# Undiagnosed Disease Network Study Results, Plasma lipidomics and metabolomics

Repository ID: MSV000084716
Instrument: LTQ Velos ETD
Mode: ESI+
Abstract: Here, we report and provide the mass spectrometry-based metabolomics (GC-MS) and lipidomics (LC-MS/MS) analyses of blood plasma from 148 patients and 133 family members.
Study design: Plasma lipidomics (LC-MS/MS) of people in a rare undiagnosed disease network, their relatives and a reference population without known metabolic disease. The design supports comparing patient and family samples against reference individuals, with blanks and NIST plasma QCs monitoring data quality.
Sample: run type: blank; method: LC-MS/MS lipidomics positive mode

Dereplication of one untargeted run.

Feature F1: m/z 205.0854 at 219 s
80.9488 / 5
105.1234 / 11
121.0436 / 5
149.0239 / 100 (C8H5O3+ (loss of C4H8))
163.0903 / 25
163.8451 / 4
175.9341 / 7
187.1889 / 23
Assignment: Ion formula C12H13O3+; adduct and structure open. Estimated probability 0.95.
Chance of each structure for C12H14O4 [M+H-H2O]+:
Diethyl phthalate, CCOC(=O)c1ccccc1C(=O)OCC: 0.13
other: 0.87

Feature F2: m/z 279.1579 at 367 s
135.1148 / 2
149.0229 / 100 (C8H5O3+)
220.9695 / 5
Assignment: Likely formula C16H22O4 ([M+H]+, ion C16H23O4+). Likely class: Benzene and substituted derivatives. Estimated probability 0.95.
Chance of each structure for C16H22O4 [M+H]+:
Dibutyl phthalate, CCCCOC(=O)c1ccccc1C(=O)OCCCC: 0.30
Diisobutyl phthalate, CC(C)COC(=O)c1ccccc1C(=O)OCC(C)C: 0.06
Octyl hydrogen phthalate, CCCCCCCCOC(=O)c1ccccc1C(=O)O: 0.05
MEHP, CCCCC(CC)COC(=O)c1ccccc1C(=O)O: 0.03
other: 0.56

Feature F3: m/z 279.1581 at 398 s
149.0229 / 100 (C8H5O3+)
220.9703 / 4
Assignment: Likely formula C16H22O4 ([M+H]+, ion C16H23O4+). Likely class: Benzene and substituted derivatives. Estimated probability 0.95.
Chance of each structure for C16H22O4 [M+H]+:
Diisobutyl phthalate, CC(C)COC(=O)c1ccccc1C(=O)OCC(C)C: 0.22
Octyl hydrogen phthalate, CCCCCCCCOC(=O)c1ccccc1C(=O)O: 0.07
Dibutyl phthalate, CCCCOC(=O)c1ccccc1C(=O)OCCCC: 0.06
other: 0.65

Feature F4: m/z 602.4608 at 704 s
101.0592 / 17 (C5H9O2+)
111.0436 / 37 (C6H7O2+)
129.0543 / 32 (C6H9O3+)
133.0851 / 2
147.0654 / 3
197.1166 / 4
215.1271 / 44 (C11H19O4+)
327.2517 / 100 (C19H35O4+)
Assignment: Likely formula C33H60O8 ([M+NH4]+, ion C33H64NO8+). Estimated probability 0.94.
Chance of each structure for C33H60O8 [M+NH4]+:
CCCCC(CC)COC(=O)CCCCC(=O)OCC(C)(C)COC(=O)CCCCC(=O)OCC(CC)CCCC (in silico): 0.11
other: 0.89

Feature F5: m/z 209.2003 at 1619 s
100.1116 / 18 (C6H14N+)
110.0960 / 1
139.1227 / 7 (C8H15N2+ (loss of C5H10))
152.1430 / 1 (C10H18N+ (loss of C3H7N))
153.1383 / 2 (C9H17N2+ (loss of C4H8))
166.1586 / 1 (C11H20N+ (loss of C2H5N))
167.1538 / 1
182.1900 / 10 (C12H24N+ (loss of HCN))
209.2007 / 100 (C13H25N2+ (precursor))
Assignment: Likely formula C13H24N2 ([M+H]+, ion C13H25N2+). Estimated probability 0.82.
